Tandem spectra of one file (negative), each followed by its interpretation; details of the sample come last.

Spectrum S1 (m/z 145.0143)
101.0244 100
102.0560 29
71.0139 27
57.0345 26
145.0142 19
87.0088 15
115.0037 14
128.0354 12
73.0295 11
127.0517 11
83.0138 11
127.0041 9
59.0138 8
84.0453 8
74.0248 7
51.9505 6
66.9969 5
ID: C5H5O5-; most likely C5H6O5 as [M-H]-. No structure assigned. Confidence 0.97. Collision energy 27.5.
Structure candidates for C5H6O5 [M-H]-, most likely first: 3-hydroxy-3-(hydroxymethyl)oxolane-2,5-dione, O=C1CC(O)(CO)C(=O)O1 (0.08); 3,4-dihydroxy-5-oxooxolane-2-carbaldehyde, O=CC1OC(=O)C(O)C1O (0.07); 2,5-dihydroxy-3,4-dioxopentanal, O=CC(O)C(=O)C(=O)CO (0.06); other (0.79)
Peak assignments: 57.0345 C3H5O- loss of C2O4; 59.0138 C2H3O2- loss of C3H2O3; 71.0139 C3H3O2- loss of C2H2O3; 73.0295 C3H5O2- loss of C2O3; 83.0138 C4H3O2- loss of CH2O3; 87.0088 C3H3O3- loss of C2H2O2; 101.0244 C4H5O3- loss of CO2; 115.0037 C4H3O4- loss of CH2O; 127.0041 C5H3O4- loss of H2O; 145.0142 C5H5O5- (precursor)

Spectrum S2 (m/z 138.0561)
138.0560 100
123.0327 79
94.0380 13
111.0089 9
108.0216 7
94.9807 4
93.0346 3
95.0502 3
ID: Ion formula C7H8NO2-; adduct and structure open. Confidence 1.00. Collision energy 27.5.
Peak assignments: 93.0346 C6H5O- loss of CH3NO; 95.0502 C6H7O- loss of HNCO; 123.0327 C6H5NO2-•; 138.0560 C7H8NO2- (precursor)

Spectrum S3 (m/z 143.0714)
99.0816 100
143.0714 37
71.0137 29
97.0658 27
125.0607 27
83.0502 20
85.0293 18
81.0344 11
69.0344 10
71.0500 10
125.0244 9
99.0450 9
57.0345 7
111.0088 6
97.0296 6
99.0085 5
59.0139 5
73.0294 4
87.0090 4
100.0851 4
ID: Ion formula C7H11O3-; adduct and structure open. Confidence 1.00. Collision energy 27.5.
Peak assignments: 57.0345 C3H5O- loss of C4H6O2; 59.0139 C2H3O2- loss of C5H8O; 69.0344 C4H5O- loss of C3H6O2; 71.0137 C3H3O2- loss of C4H8O; 71.0500 C4H7O- loss of C3H4O2; 73.0294 C3H5O2- loss of C4H6O; 81.0344 C5H5O- loss of C2H6O2; 83.0502 C5H7O- loss of C2H4O2; 85.0293 C4H5O2- loss of C3H6O; 87.0090 C3H3O3- loss of C4H8; 97.0296 C5H5O2- loss of C2H6O; 97.0658 C6H9O- loss of CH2O2; 99.0085 C4H3O3- loss of C3H8; 99.0450 C5H7O2- loss of C2H4O; 99.0816 C6H11O- loss of CO2; 125.0607 C7H9O2- loss of H2O; 143.0714 C7H11O3- (precursor)

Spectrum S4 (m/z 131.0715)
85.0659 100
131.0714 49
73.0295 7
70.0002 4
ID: Ion formula C6H11O3-; adduct and structure open. Confidence 1.00. Collision energy 27.5.
Peak assignments: 73.0295 C3H5O2- loss of C3H6O; 85.0659 C5H9O- loss of CH2O2; 131.0714 C6H11O3- (precursor)

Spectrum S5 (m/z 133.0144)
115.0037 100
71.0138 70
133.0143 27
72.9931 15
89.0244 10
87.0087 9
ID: Level 2: Malic acid | C4H6O5 | [M-H]- | O=C(O)CC(O)C(=O)O. Collision energy 27.5.
Peak assignments: 71.0138 C3H3O2- loss of CH2O3; 72.9931 C2HO3- loss of C2H4O2; 87.0087 C3H3O3- loss of CH2O2; 89.0244 C3H5O3- loss of CO2; 115.0037 C4H3O4- loss of H2O; 133.0143 C4H5O5- (precursor)

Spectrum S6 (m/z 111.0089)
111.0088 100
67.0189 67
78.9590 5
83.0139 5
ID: C5H3O3-; most likely C5H4O3 as [M-H]-. No structure assigned. Confidence 0.98. Collision energy 27.5.
Structure candidates for C5H4O3 [M-H]-, most likely first: O=C1C=CC(=CO)O1 (in silico) (0.14); 3-hydroxy-2H-pyran-2-one, O=c1occcc1O (0.08); Citraconic anhydride, CC1=CC(=O)OC1=O (0.05); other (0.73)
Peak assignments: 67.0189 C4H3O- loss of CO2; 83.0139 C4H3O2- loss of CO; 111.0088 C5H3O3- (precursor)

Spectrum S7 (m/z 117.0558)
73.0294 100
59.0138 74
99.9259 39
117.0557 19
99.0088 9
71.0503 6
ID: Ion formula C5H9O3-; adduct and structure open. Confidence 1.00. Collision energy 27.5.
Peak assignments: 59.0138 C2H3O2- loss of C3H6O; 71.0503 C4H7O- loss of CH2O2; 73.0294 C3H5O2- loss of C2H4O; 117.0557 C5H9O3- (precursor)

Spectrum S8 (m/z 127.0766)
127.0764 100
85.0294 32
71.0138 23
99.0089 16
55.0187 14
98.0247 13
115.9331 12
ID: C7H11O2-; most likely C7H12O2 as [M-H]-. No structure assigned. Confidence 0.98. Collision energy 27.5.
Peak assignments: 55.0187 C3H3O- loss of C4H8O; 71.0138 C3H3O2- loss of C4H8; 85.0294 C4H5O2- loss of C3H6; 127.0764 C7H11O2- (precursor)

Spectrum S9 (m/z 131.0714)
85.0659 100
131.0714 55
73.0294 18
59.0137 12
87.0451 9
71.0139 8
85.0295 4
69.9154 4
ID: Ion formula C6H11O3-; adduct and structure open. Confidence 1.00. Collision energy 27.5.
Peak assignments: 59.0137 C2H3O2- loss of C4H8O; 71.0139 C3H3O2- loss of C3H8O; 73.0294 C3H5O2- loss of C3H6O; 85.0295 C4H5O2- loss of C2H6O; 85.0659 C5H9O- loss of CH2O2; 87.0451 C4H7O2- loss of C2H4O; 131.0714 C6H11O3- (precursor)

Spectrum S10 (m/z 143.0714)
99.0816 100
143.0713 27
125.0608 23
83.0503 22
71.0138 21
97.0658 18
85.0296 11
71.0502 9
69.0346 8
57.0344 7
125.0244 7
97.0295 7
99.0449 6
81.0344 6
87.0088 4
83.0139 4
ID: Ion formula C7H11O3-; adduct and structure open. Confidence 1.00. Collision energy 27.5.
Peak assignments: 57.0344 C3H5O- loss of C4H6O2; 69.0346 C4H5O- loss of C3H6O2; 71.0138 C3H3O2- loss of C4H8O; 71.0502 C4H7O- loss of C3H4O2; 81.0344 C5H5O- loss of C2H6O2; 83.0139 C4H3O2- loss of C3H8O; 83.0503 C5H7O- loss of C2H4O2; 85.0296 C4H5O2- loss of C3H6O; 87.0088 C3H3O3- loss of C4H8; 97.0295 C5H5O2- loss of C2H6O; 97.0658 C6H9O- loss of CH2O2; 99.0449 C5H7O2- loss of C2H4O; 99.0816 C6H11O- loss of CO2; 125.0608 C7H9O2- loss of H2O; 143.0713 C7H11O3- (precursor)

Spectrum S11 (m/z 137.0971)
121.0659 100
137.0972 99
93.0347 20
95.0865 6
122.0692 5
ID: C9H13O-; most likely C9H14O as [M-H]-. No structure assigned. Confidence 0.98. Collision energy 27.5.
Structure candidates for C9H14O [M-H]-, most likely first: 5,5-dimethyl-3-methylidenecyclohexen-1-ol, C=C1C=C(O)CC(C)(C)C1 (0.40); 4-propan-2-ylcyclohexa-1,3-dien-1-ol, CC(C)C1=CC=C(O)CC1 (0.13); 4-tert-butylcyclopenta-1,3-dien-1-ol, CC(C)(C)C1=CC=C(O)C1 (0.03); other (0.44)
Peak assignments: 93.0347 C6H5O- loss of C3H8; 95.0865 C7H11- loss of C2H2O; 121.0659 C8H9O- loss of CH4; 137.0972 C9H13O- (precursor)

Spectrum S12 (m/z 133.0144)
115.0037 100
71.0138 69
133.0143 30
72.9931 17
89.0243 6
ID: Ion formula C4H5O5-; adduct and structure open. Confidence 1.00. Collision energy 27.5.
Peak assignments: 71.0138 C3H3O2- loss of CH2O3; 72.9931 C2HO3- loss of C2H4O2; 89.0243 C3H5O3- loss of CO2; 115.0037 C4H3O4- loss of H2O; 133.0143 C4H5O5- (precursor)

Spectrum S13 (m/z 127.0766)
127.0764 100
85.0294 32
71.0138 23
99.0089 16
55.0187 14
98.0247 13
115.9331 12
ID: C7H11O2-; most likely C7H12O2 as [M-H]-. No structure assigned. Confidence 0.98. Collision energy 27.5.
Peak assignments: 55.0187 C3H3O- loss of C4H8O; 71.0138 C3H3O2- loss of C4H8; 85.0294 C4H5O2- loss of C3H6; 127.0764 C7H11O2- (precursor)

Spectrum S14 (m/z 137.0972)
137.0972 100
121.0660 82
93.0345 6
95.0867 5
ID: C9H13O-; most likely C9H14O as [M-H]-. No structure assigned. Confidence 0.98. Collision energy 27.5.
Structure candidates for C9H14O [M-H]-, most likely first: 5,5-dimethyl-3-methylidenecyclohexen-1-ol, C=C1C=C(O)CC(C)(C)C1 (0.40); 4-propan-2-ylcyclohexa-1,3-dien-1-ol, CC(C)C1=CC=C(O)CC1 (0.13); 4-tert-butylcyclopenta-1,3-dien-1-ol, CC(C)(C)C1=CC=C(O)C1 (0.03); other (0.44)
Peak assignments: 93.0345 C6H5O- loss of C3H8; 95.0867 C7H11- loss of C2H2O; 121.0660 C8H9O- loss of CH4; 137.0972 C9H13O- (precursor)

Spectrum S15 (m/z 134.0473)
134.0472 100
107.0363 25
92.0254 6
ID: [M-H]- of C5H5N5: Adenine, Nc1nc[nH]c2ncnc1-2. Confidence 0.95. Collision energy 27.5.
Structure candidates for C5H5N5 [M-H]-, most likely first: Adenine, Nc1nc[nH]c2ncnc1-2 (0.95); other (0.05)
Peak assignments: 92.0254 C4H2N3- loss of CH2N2; 107.0363 C4H3N4- loss of HCN; 134.0472 C5H4N5- (precursor)

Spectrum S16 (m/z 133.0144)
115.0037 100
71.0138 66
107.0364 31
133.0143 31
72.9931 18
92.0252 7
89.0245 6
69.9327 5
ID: Ion formula C4H5O5-; adduct and structure open. Confidence 1.00. Collision energy 27.5.
Peak assignments: 71.0138 C3H3O2- loss of CH2O3; 72.9931 C2HO3- loss of C2H4O2; 89.0245 C3H5O3- loss of CO2; 115.0037 C4H3O4- loss of H2O; 133.0143 C4H5O5- (precursor)

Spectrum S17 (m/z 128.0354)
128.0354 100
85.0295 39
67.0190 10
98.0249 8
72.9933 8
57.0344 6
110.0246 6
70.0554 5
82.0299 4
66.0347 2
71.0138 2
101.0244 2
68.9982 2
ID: Ion formula C5H6NO3-; adduct and structure open. Confidence 0.99. Collision energy 27.5.
Peak assignments: 57.0344 C3H5O- loss of C2HNO2; 66.0347 C4H4N- loss of CH2O3; 67.0190 C4H3O- loss of CH3NO2; 68.9982 C3HO2- loss of C2H5NO; 71.0138 C3H3O2- loss of C2H3NO; 72.9933 C2HO3- loss of C3H5N; 82.0299 C4H4NO- loss of CH2O2; 85.0295 C4H5O2- loss of HNCO; 98.0249 C4H4NO2- loss of CH2O; 101.0244 C4H5O3- loss of HCN; 110.0246 C5H4NO2- loss of H2O; 128.0354 C5H6NO3- (precursor)

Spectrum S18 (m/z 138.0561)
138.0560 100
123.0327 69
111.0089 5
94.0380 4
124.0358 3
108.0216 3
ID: Ion formula C7H8NO2-; adduct and structure open. Confidence 1.00. Collision energy 27.5.
Peak assignments: 123.0327 C6H5NO2-•; 138.0560 C7H8NO2- (precursor)

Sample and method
Source given for the study: Sedum alfredii
MS platform: Q Exactive
Data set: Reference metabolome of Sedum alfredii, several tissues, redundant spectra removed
